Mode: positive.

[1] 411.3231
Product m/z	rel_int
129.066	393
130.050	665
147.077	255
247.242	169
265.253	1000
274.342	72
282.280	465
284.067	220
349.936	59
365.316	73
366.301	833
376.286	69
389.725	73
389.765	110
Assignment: Peaks explained: 366.301 C22H40NO3+, 282.280 C18H36NO+, 265.253 C18H33O+, 130.050 C5H8NO3+. The ion is C23H43N2O4+. Likely class: Carboxylic acids and derivatives. (p = 1.00). Observed at 25.9 min.

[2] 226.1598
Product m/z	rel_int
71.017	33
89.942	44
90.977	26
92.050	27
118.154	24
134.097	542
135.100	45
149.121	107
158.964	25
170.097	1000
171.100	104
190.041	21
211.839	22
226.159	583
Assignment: Fragment formulas: 170.097 C12H12N+, 134.097 C9H12N+. The ion is C16H20N+. Likely class: Benzene and substituted derivatives. (p = 1.00). Observed at 25.8 min.

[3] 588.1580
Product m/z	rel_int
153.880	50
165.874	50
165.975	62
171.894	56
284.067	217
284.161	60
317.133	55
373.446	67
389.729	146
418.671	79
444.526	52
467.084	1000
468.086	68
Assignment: Not annotated. Observed at 26.2 min.

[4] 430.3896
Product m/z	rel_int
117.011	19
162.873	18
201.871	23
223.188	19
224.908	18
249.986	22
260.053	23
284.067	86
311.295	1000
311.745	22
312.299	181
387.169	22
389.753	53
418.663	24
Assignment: Unknown. Observed at 26.3 min.

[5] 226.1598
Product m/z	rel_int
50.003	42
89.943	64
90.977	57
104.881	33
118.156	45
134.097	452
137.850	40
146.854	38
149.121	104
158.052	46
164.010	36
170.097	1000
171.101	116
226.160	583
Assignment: Fragment formulas: 170.097 C12H12N+, 134.097 C9H12N+, 50.003 C3N+. The ion is C16H20N+. Likely class: Benzene and substituted derivatives. (p = 1.00). Observed at 25.9 min.

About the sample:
Study organism: Actinobacteria
Study: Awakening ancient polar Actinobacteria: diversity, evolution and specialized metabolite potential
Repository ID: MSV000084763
